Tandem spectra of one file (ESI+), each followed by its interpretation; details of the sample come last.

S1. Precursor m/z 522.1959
97.028: 999 C5H5O2+
98.031: 85
106.028: 102 C6H4NO+
124.038: 126 C6H6NO2+
147.043: 86 C9H7O2+
220.060: 520 C11H10NO4+
221.063: 56
238.070: 115 C11H12NO5+
254.065: 179 C11H12NO6+
255.069: 24
256.082: 38
400.122: 175 C17H22NO10+
401.121: 28
-> Likely formula C25H31NO11 ([M+H]+, ion C25H32NO11+). Likely class: Organooxygen compounds. Eluted at 4.2 min.
Structure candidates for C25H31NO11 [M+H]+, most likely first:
  O=C(OCC1(O)COC(OC2C(OCCc3ccccc3)OC(CO)C(O)C2O)C1O)c1cccnc1 (in silico) 0.17
  something else 0.83

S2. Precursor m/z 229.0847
91.053: 353 C7H7+
107.048: 999 C7H7O+
119.048: 216 C8H7O+
120.055: 267
135.042: 311
136.050: 147 C8H8O2+•
141.069: 165 C11H9+
153.069: 213 C12H9+
155.084: 270
165.069: 968 C13H9+
166.074: 151
183.079: 318 C13H11O+
211.074: 167 C14H11O2+
229.084: 188 precursor
-> Likely formula C14H12O3 ([M+H]+, ion C14H13O3+). Eluted at 4.3 min.
Structure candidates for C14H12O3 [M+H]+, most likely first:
  Resveratrol, Oc1ccc(C=Cc2cc(O)cc(O)c2)cc1 0.29
  3-[(E)-2-(3-hydroxyphenyl)ethenyl]benzene-1,2-diol, Oc1cccc(C=Cc2cccc(O)c2O)c1 0.08
  4-[(E)-2-(4-hydroxyphenyl)ethenyl]benzene-1,2-diol, Oc1ccc(C=Cc2ccc(O)c(O)c2)cc1 0.07
  something else 0.56

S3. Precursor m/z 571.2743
137.095: 849 C9H13O+
165.090: 318 C10H13O2+
187.060: 362 C8H11O5+
239.179: 263 C18H23+
257.189: 336 C18H25O+
267.173: 794 C19H23O+
275.199: 386 C18H27O2+
285.183: 999 C19H25O2+
286.188: 262
303.193: 367 C19H27O3+
313.179: 659 C20H25O3+
331.190: 908 C20H27O4+
349.200: 763 C20H29O5+
367.211: 596 C20H31O6+
-> Likely formula C28H42O12 ([M+H]+, ion C28H43O12+). Eluted at 4.3 min.

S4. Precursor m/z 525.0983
119.050: 113 C8H7O+
147.043: 755 C9H7O2+
148.047: 117
169.025: 489 C9H6NaO2+
173.004: 139 C4H6NaO6+
175.038: 450 C10H7O3+
176.045: 82
207.063: 999
208.068: 165
229.047: 743 C11H10NaO4+
230.047: 131
319.043: 202
379.062: 120
398.061: 64
-> Likely formula C24H22O12 ([M+Na]+, ion C24H22NaO12+). Eluted at 4.3 min.
Structure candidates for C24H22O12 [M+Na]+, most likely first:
  COc1cc(C=CC(=O)OC(C(=O)O)C(OC(=O)C=Cc2ccc(O)cc2)C(=O)O)cc(OC)c1O (in silico) 0.17
  something else 0.83

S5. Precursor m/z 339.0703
91.054: 139 C7H7+
119.049: 369 C8H7O+
120.050: 51
130.063: 51
147.043: 705 C9H7O2+
148.044: 43
157.039: 83
175.037: 953 C10H7O3+
176.042: 109
179.069: 114 C10H11O3+
207.065: 999 C11H11O4+
208.068: 125
-> Likely formula C15H14O9 ([M+H]+, ion C15H15O9+). Eluted at 4.3 min.
Structure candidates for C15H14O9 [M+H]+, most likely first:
  COc1cc(C=CC(=O)OC(=CC(=O)O)C(=O)O)cc(OC)c1O 0.46
  something else 0.54

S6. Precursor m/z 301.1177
120.081: 62 C8H10N+
136.026: 61
167.073: 43
168.080: 116 C12H10N+
169.076: 74 C11H9N2+
178.064: 136 C13H8N+
182.032: 106 C7H6N2O4+•
195.091: 999 C13H11N2+
196.094: 119
213.102: 95 C13H13N2O+
215.082: 45 C12H11N2O2+
241.099: 117
259.109: 186
287.104: 158 C15H15N2O4+
-> Likely formula C16H16N2O4 ([M+H]+, ion C16H17N2O4+). Eluted at 4.5 min.
Structure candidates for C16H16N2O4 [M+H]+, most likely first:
  COC(=O)c1ccc(NC(Cc2ccccc2)C(=O)O)cn1 (in silico) 0.22
  something else 0.78

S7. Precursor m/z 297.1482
107.049: 97 C7H7O+
133.065: 55 C9H9O+
147.043: 104 C9H7O2+
152.064: 44
157.063: 80
167.084: 48 C13H11+
177.068: 50
195.080: 213 C14H11O+
198.068: 51
199.074: 46 C13H11O2+
213.089: 68 C14H13O2+
223.073: 75
241.085: 999 C15H13O3+
242.088: 147
-> The ion is C19H21O3+. Eluted at 4.8 min.

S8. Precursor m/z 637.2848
103.039: 141 C4H7O3+
127.038: 303 C6H7O3+
145.050: 261 C6H9O4+
163.058: 71
211.148: 54 C16H19+
239.178: 330 C18H23+
240.184: 61
257.192: 53
271.077: 45
285.185: 999 C19H25O2+
286.189: 231
313.180: 45 C20H25O3+
331.190: 553 C20H27O4+
332.193: 104
-> The ion is C32H45O13+. Eluted at 5.2 min.

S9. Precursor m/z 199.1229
91.053: 69 C7H7+
107.061: 182
108.067: 999 C6H8N2+•
121.076: 102 C7H9N2+
143.074: 58
158.970: 103
174.980: 46
176.979: 103
199.124: 288 precursor
-> Likely formula C13H14N2 ([M+H]+, ion C13H15N2+). Eluted at 5.4 min.

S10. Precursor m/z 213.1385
91.054: 21
121.075: 200 C7H9N2+
122.083: 999 C7H10N2+•
123.086: 67
135.091: 37
213.138: 334 precursor
-> Likely formula C14H16N2 ([M+H]+, ion C14H17N2+). Eluted at 5.7 min.
Structure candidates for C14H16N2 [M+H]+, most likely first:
  3,5-dimethyl-2-(2-phenylethyl)pyrazine, Cc1cnc(CCc2ccccc2)c(C)n1 0.09
  2,5-dimethyl-3-(2-phenylethyl)pyrazine, Cc1cnc(C)c(CCc2ccccc2)n1 (in silico) 0.03
  something else 0.88

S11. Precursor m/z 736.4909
133.101: 35
135.115: 47 C10H15+
175.147: 28
261.221: 61 C18H29O+
304.262: 83 C20H34NO+
305.268: 21
335.261: 52
595.474: 999 C39H63O4+
596.475: 453
597.481: 84
599.430: 243
600.430: 63
-> PE 36:6, C41H70NO8P, [M+H]+; phosphatidylethanolamine by its class-specific fragments. Sum composition; the individual chains are not resolved. Eluted at 9.7 min.

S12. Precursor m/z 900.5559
152.070: 52 C8H10NO2+
158.990: 51
188.092: 79 C8H14NO4+
220.031: 55
268.059: 62 C15H10NO4+
283.022: 57
304.079: 62
365.109: 59
597.489: 999 C39H65O4+
598.489: 502 C39H66O4+•
599.492: 159
603.538: 101
816.526: 64
882.557: 55
-> Likely formula C47H82NO13P ([M+H]+, ion C47H83NO13P+). Eluted at 9.8 min.

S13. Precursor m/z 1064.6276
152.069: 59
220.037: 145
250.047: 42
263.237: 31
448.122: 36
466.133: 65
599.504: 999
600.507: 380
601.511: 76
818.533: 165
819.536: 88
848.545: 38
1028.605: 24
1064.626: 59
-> Unknown. Eluted at 9.9 min.

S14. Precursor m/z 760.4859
120.965: 335
145.997: 94 C2H6NNaO3P+
164.008: 971 C2H8NNaO4P+
184.074: 258 C12H10NO+
365.108: 130
437.208: 119
597.492: 457
598.488: 193
619.469: 999
620.473: 392
621.482: 102
717.448: 487 C39H67NaO8P+
718.448: 184 C39H68NaO8P+•
760.490: 929 precursor
-> The ion is C41H72NNaO8P+. Eluted at 10.1 min.

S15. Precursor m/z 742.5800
149.044: 85 C5H9O5+
167.053: 84
250.252: 138 C17H32N+
262.253: 999 C18H32N+
263.255: 228
280.263: 152 C18H34NO+
299.062: 222
300.062: 81
359.027: 146
544.505: 241 C36H66NO2+
545.512: 113 C33H69O5+
562.522: 162
563.521: 89
598.494: 90
-> Likely formula C42H79NO9 ([M+H]+, ion C42H80NO9+). Likely class: Sphingolipids. Eluted at 10.5 min.

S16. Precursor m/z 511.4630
132.082: 25
144.081: 999 C10H10N+
145.084: 130
161.110: 41
226.216: 24
254.245: 73
282.280: 134
283.281: 29
299.310: 21
310.308: 23
368.395: 20
494.437: 22 C34H56NO+
495.438: 25
-> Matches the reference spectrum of tryptamine-C24:0. Formula C34H58N2O, ion [M+H]+, structure CCCCCCCCCCCCCCCCCCCCCCCC(=O)NCCc1c[nH]c2ccccc12. The spectrum does not place double bonds or branches. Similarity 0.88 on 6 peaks. Eluted at 11.2 min.

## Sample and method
Source given for the study: food metagenome
Instrument: maXis
Material: food
Extract: ethanol-water
Method: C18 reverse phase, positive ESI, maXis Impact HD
Study: GFOP - Food - Plate1-26;28
Tags: Food, Global FoodOmics, GFOP, Beverage
